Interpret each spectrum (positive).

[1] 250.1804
63.0232 9 C5H3+
77.0383 6 C6H5+
81.0328 5 C5H5O+
92.0501 8 C6H6N+
93.0570 20
94.0586 7
106.0635 11
107.0728 19
118.0648 8 C8H8N+
118.9365 5
119.0741 100
120.0409 6
120.0804 41
121.0858 11
132.0812 17 C9H10N+
133.0872 11
146.0959 11 C10H12N+
147.0661 6
149.0732 5
204.1742 49 C14H22N+ loss of CH2O2
205.1765 13
233.1692 5
Annotation: Ion C15H24NO2+, likely [M+H]+ of C15H23NO2; structure open. RT = 1.8 min.
Ranked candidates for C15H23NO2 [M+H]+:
  15% 5-nonylpyridine-2-carboxylic acid, CCCCCCCCCc1ccc(C(=O)O)nc1
  85% none of these

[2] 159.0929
63.0230 16 C5H3+ loss of C5H8N2
65.0367 9
66.0447 9
77.0398 50 C6H5+ loss of C4H6N2
88.0213 9
89.0381 20 C7H5+ loss of C3H6N2
90.0485 12
91.0485 16
93.0572 7
103.0532 8 C8H7+ loss of C2H4N2
104.0576 7
105.0702 8 C8H9+ loss of C2H2N2
115.0544 63 C9H7+ loss of CH4N2
116.0512 19
117.0578 100
118.0604 8
128.0474 13
130.0673 65
131.0654 10
132.0801 8 C9H10N+ loss of HCN
142.0650 7 C10H8N+ loss of NH3
157.0727 11
Annotation: Ion C10H11N2+, likely [M+H]+ of C10H10N2; structure open. RT = 1.0 min

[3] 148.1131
57.9327 7
65.0371 9 C5H5+ loss of C5H9N
67.0529 5 C5H7+ loss of C5H7N
77.0382 62 C6H5+ loss of C4H9N
78.0463 57
79.0541 12 C6H7+ loss of C4H7N
90.0504 5
91.0550 32 C7H7+ loss of C3H7N
92.0519 5
93.0705 18 C7H9+ loss of C3H5N
94.0684 5
105.0567 42
106.0638 51 C7H8N+ loss of C3H6
107.0709 7
116.0476 8
117.0584 22
118.0663 43 C8H8N+ loss of C2H6
132.0508 5
132.0817 38 C9H10N+ loss of CH4
133.0875 100
134.0892 8
148.1127 12 C10H14N+ precursor
Annotation: Ion formula C10H14N+; adduct and structure open. RT = 0.5 min.
Ranked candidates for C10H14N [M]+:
  8% ethenyl-dimethyl-phenylazanium, C=C[N+](C)(C)c1ccccc1
  3% CC1C[N+]1(C)c1ccccc1 (in silico)
  89% none of these

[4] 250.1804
53.0357 5
55.0533 10 C4H7+
60.0808 9 C3H10N+
67.0526 10
71.0888 5
91.0535 6 C7H7+
105.0560 6
106.0665 35
107.0703 6
117.0530 8
118.0677 16
119.0730 100
120.0774 34
121.0862 7
132.0823 46
133.0864 11
146.1030 7
147.0675 8
148.0753 8 C9H10NO+
195.1055 10
204.1733 58 C14H22N+ loss of CH2O2
205.1779 6
Annotation: Ion C15H24NO2+, likely [M+H]+ of C15H23NO2; structure open. RT = 1.8 min

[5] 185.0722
77.0386 24 C6H5+
78.0420 3
79.0301 4 C4H3N2+
103.0546 21 C8H7+ loss of C3H2N2O
106.0256 7
113.0398 9 C9H5+ loss of C2H4N2O
114.0357 4
115.0359 7
115.0542 28 C9H7+ loss of C2H2N2O
128.0484 10 C9H6N+ loss of C2H3NO
129.0590 4
130.0658 54 C9H8N+ loss of C2HNO
131.0670 5
140.0491 100 C10H6N+ loss of CH3NO
141.0502 24
142.0524 4
143.0702 3
144.0870 3
156.0661 7
166.0520 4
167.0614 13 C11H7N2+ loss of H2O
168.0640 5
Annotation: Ion C11H9N2O+, likely [M+H]+ of C11H8N2O; structure open. RT = 1.0 min.
Ranked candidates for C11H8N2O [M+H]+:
  5% Oc1nccc2c1[nH]c1ccccc12
  4% 2,9-dihydropyrido[3,4-b]indol-3-one, O=c1cc2c(c[nH]1)[nH]c1ccccc12
  3% 2,5-dihydropyrido[4,3-b]indol-1-one, O=c1[nH]ccc2[nH]c3ccccc3c12
  88% none of these

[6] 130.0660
51.0232 57 C4H3+ loss of C5H5N
58.0650 39
61.9510 3
66.0479 3
75.0243 5
77.0386 100 C6H5+ loss of C3H3N
78.0416 12
90.0471 4
103.0555 6 C8H7+ loss of HCN
Annotation: Ion formula C9H8N+; adduct and structure open. RT = 0.7 min

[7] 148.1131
51.0233 21 C4H3+ loss of C6H11N
52.0308 10
58.0657 16 C3H8N+ loss of C7H6
65.0390 21 C5H5+ loss of C5H9N
77.0395 74 C6H5+ loss of C4H9N
78.0466 53
79.0399 8
79.0559 20
80.0539 7
80.0622 8
91.0554 37 C7H7+ loss of C3H7N
93.0707 11 C7H9+ loss of C3H5N
104.0475 9
105.0593 80
106.0658 40 C7H8N+ loss of C3H6
107.0730 16
117.0558 26
118.0667 45
130.0649 15
132.0827 71
133.0897 100
148.1109 19 C10H14N+ precursor
Annotation: Ion formula C10H14N+; adduct and structure open. RT = 0.5 min.
Ranked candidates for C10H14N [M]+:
  8% ethenyl-dimethyl-phenylazanium, C=C[N+](C)(C)c1ccccc1
  3% CC1C[N+]1(C)c1ccccc1 (in silico)
  89% none of these

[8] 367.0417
57.0452 100 C2H5N2+
71.0607 40 C3H7N2+
88.0876 49 C3H10N3+
98.0714 15 C4H8N3+
127.0441 14
129.0577 15
156.0695 17
157.0540 60
168.0674 16
170.0854 94
205.9616 21 C9H5BrN+
207.9579 31
207.9740 35 C9H7BrN+
209.9721 78
214.0752 16
233.9557 65 C10H5BrNO+
235.9559 68
237.9678 34
250.9676 17
251.9719 19
305.0025 20 C12H10BrN4O+ loss of C2H6O2
306.9990 23
Annotation: Ion C14H16BrN4O3+, likely [M+H]+ of C14H15BrN4O3; structure open. RT = 1.4 min

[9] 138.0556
51.0245 50
51.9385 36
52.0284 43
53.0382 79 C4H5+ loss of C3H3NO2
55.9326 72
56.0481 8 C3H6N+ loss of C4H2O2
60.9853 77
65.0383 33 C5H5+ loss of C2H3NO2
66.0470 19
67.0397 32
67.0520 22
68.0484 7 C4H6N+ loss of C3H2O2
72.0501 9
78.0342 100 C5H4N+ loss of C2H4O2
79.0432 55
80.0479 19
92.0482 77 C6H6N+ loss of CH2O2
93.0570 52
94.0643 64 C6H8N+ loss of CO2
95.0688 22
122.9523 15
136.0406 12
Annotation: Ion formula C7H8NO2+; adduct and structure open. Class: Pyridines and derivatives. RT = 0.1 min

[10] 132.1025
51.0234 10 C4H3+ loss of C2H11NO2
58.0659 100 C3H8N+ loss of C3H6O2
59.0728 7
72.9376 3
77.0364 4
91.0549 12
Annotation: Ion formula C6H14NO2+; adduct and structure open. Class: Carboxylic acids and derivatives. RT = 1.4 min

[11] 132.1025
51.0232 7 C4H3+ loss of C2H11NO2
53.0388 8 C4H5+ loss of C2H9NO2
55.0553 4
58.0653 100 C3H8N+ loss of C3H6O2
59.0715 12
60.0797 11 C3H10N+ loss of C3H4O2
62.0049 5
90.0502 6
91.0530 7
Annotation: Ion formula C6H14NO2+; adduct and structure open. RT = 2.9 min.
Ranked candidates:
  14% Alanine betaine, CC(C(=O)[O-])[N+](C)(C)C as [M+H]+
  6% (2-methoxy-2-oxoethyl)-trimethylazanium, COC(=O)C[N+](C)(C)C as [M]+
  5% Beta-alanine betaine, C[N+](C)(C)CCC(=O)[O-] as [M+H]+
  3% (3-hydroxy-2-oxopropyl)-trimethylazanium, C[N+](C)(C)CC(=O)CO as [M]+
  72% none of these

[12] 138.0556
51.0226 35 C4H3+ loss of C3H5NO2
51.9405 12
52.0313 83
52.9404 14
53.0375 55 C4H5+ loss of C3H3NO2
55.9346 73
60.9511 17
60.9877 19
62.9813 32
65.0395 100 C5H5+ loss of C2H3NO2
66.0320 27
66.0468 22
66.9366 10
67.0427 24
67.0533 17 C5H7+ loss of C2HNO2
72.9336 16
77.0261 16
78.0342 44 C5H4N+ loss of C2H4O2
79.0414 81
92.0479 85 C6H6N+ loss of CH2O2
93.0570 52
94.0603 41
Annotation: Ion formula C7H8NO2+; adduct and structure open. Class: Pyridines and derivatives. RT = 0.2 min

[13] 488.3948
55.0543 25 C4H7+
57.0701 8 C4H9+
58.0651 68 C3H8N+
59.0726 35
60.0807 27 C3H10N+
67.0537 44 C5H7+
69.0684 16 C5H9+
71.0848 12 C5H11+
81.0689 29 C6H9+
82.0738 6
83.0854 18 C6H11+
95.0849 19 C7H11+
109.1034 13
121.1004 6 C9H13+
123.1196 7
162.1120 6 C7H16NO3+
218.1375 8 C10H20NO4+
236.1494 6 C10H22NO5+
360.2335 7
470.3819 100 C27H52NO5+ loss of H2O
471.3897 32
472.3819 9
Annotation: Best ion formula, uncertain: C27H54NO6+. RT = 2.7 min

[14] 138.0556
51.0228 37 C4H3+ loss of C3H5NO2
52.0307 28
53.0431 9
54.0348 12 C3H4N+ loss of C4H4O2
55.9345 39
56.9646 12
60.9513 14
60.9871 100
65.0382 100 C5H5+ loss of C2H3NO2
66.0343 45 C4H4N+ loss of C3H4O2
66.0443 15
67.0434 66
75.9605 19
76.9297 9
78.0336 65 C5H4N+ loss of C2H4O2
79.0457 6
81.9365 16
92.0471 16
93.0595 13
94.0644 55 C6H8N+ loss of CO2
95.0678 8
108.0831 12
Annotation: Ion formula C7H8NO2+; adduct and structure open. Class: Pyridines and derivatives. RT = 0.2 min

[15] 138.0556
51.0238 52 C4H3+ loss of C3H5NO2
52.0288 16
52.9456 16
53.0388 55 C4H5+ loss of C3H3NO2
55.0542 9 C4H7+ loss of C3HNO2
55.9343 71
60.9871 23
62.9807 16
65.0379 100 C5H5+ loss of C2H3NO2
66.0326 26 C4H4N+ loss of C3H4O2
67.0399 21
67.0531 22 C5H7+ loss of C2HNO2
67.9346 14
78.0336 17 C5H4N+ loss of C2H4O2
79.0423 84
80.0511 14
81.9362 25
83.9313 12
92.0487 67 C6H6N+ loss of CH2O2
93.0569 28
94.0624 28
95.0710 16
Annotation: Ion formula C7H8NO2+; adduct and structure open. Class: Pyridines and derivatives. RT = 0.1 min

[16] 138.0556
50.0159 8
51.0238 75 C4H3+ loss of C3H5NO2
52.0166 14 C3H2N+ loss of C4H6O2
52.0320 24
53.0017 6 C3HO+ loss of C4H7NO
53.0392 52 C4H5+ loss of C3H3NO2
64.0292 4
65.0390 100 C5H5+ loss of C2H3NO2
66.0351 29 C4H4N+ loss of C3H4O2
66.0454 25
67.0399 10
67.0562 20
77.0273 4
78.0349 95 C5H4N+ loss of C2H4O2
79.0428 64
80.0501 19 C5H6N+ loss of C2H2O2
82.0553 10
92.0505 59 C6H6N+ loss of CH2O2
93.0594 24
94.0658 66 C6H8N+ loss of CO2
122.0572 6
129.0416 6
Annotation: Ion formula C7H8NO2+; adduct and structure open. Class: Pyridines and derivatives. RT = 0.3 min

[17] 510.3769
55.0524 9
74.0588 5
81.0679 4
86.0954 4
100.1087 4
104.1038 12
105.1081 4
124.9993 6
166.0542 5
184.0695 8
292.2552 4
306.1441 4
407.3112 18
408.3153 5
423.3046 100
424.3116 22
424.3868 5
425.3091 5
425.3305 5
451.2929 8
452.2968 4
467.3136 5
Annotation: Unknown. RT = 3.0 min

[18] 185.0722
65.0409 4
77.0364 18
87.0209 4
89.0395 9 C7H5+ loss of C4H4N2O
103.0533 16 C8H7+ loss of C3H2N2O
113.0381 10 C9H5+ loss of C2H4N2O
114.0336 4
115.0536 9 C9H7+ loss of C2H2N2O
130.0651 37 C9H8N+ loss of C2HNO
131.0678 5
140.0496 100 C10H6N+ loss of CH3NO
141.0522 5
166.0508 12
167.0583 15
168.0669 4
Annotation: Ion C11H9N2O+, likely [M+H]+ of C11H8N2O; structure open. RT = 1.0 min.
Ranked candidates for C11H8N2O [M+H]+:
  5% Oc1nccc2c1[nH]c1ccccc12
  4% 2,9-dihydropyrido[3,4-b]indol-3-one, O=c1cc2c(c[nH]1)[nH]c1ccccc12
  3% 2,5-dihydropyrido[4,3-b]indol-1-one, O=c1[nH]ccc2[nH]c3ccccc3c12
  88% none of these

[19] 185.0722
77.0393 18 C6H5+
78.0444 3
103.0541 24 C8H7+ loss of C3H2N2O
113.0397 10 C9H5+ loss of C2H4N2O
114.0345 6
115.0540 9 C9H7+ loss of C2H2N2O
117.0594 9
129.0566 8
130.0648 38 C9H8N+ loss of C2HNO
131.0665 4
140.0495 100 C10H6N+ loss of CH3NO
141.0543 15
146.0607 3
157.0722 6
166.0517 9
167.0579 27
Annotation: Ion C11H9N2O+, likely [M+H]+ of C11H8N2O; structure open. RT = 1.0 min.
Ranked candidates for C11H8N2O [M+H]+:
  5% Oc1nccc2c1[nH]c1ccccc12
  4% 2,9-dihydropyrido[3,4-b]indol-3-one, O=c1cc2c(c[nH]1)[nH]c1ccccc12
  3% 2,5-dihydropyrido[4,3-b]indol-1-one, O=c1[nH]ccc2[nH]c3ccccc3c12
  88% none of these

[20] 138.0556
51.0229 21 C4H3+ loss of C3H5NO2
51.9388 6
52.0310 20
53.0383 100 C4H5+ loss of C3H3NO2
55.9352 43
59.9471 7
60.9850 27
61.0124 17
62.9849 15
63.0243 12 C5H3+ loss of C2H5NO2
65.0392 62 C5H5+ loss of C2H3NO2
66.0418 48
67.0543 74 C5H7+ loss of C2HNO2
78.0350 62 C5H4N+ loss of C2H4O2
79.0425 22
80.0479 16 C5H6N+ loss of C2H2O2
81.9401 9
92.0490 60 C6H6N+ loss of CH2O2
93.0569 18
94.0640 11 C6H8N+ loss of CO2
106.9529 10
138.0529 9
Annotation: Ion formula C7H8NO2+; adduct and structure open. RT = 0.1 min

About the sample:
Organism listed for the study: Marine sponges, algae and tunicates
Study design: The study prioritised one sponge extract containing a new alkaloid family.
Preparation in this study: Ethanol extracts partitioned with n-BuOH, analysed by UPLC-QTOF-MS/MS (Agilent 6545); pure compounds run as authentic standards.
Extract: n-BuOH partition of EtOH extract
Material: marine sponge n-BuOH extract
Method: UPLC-QTOF MS/MS, Agilent 6545
Dataset: Marine Specimens Lab
Accession: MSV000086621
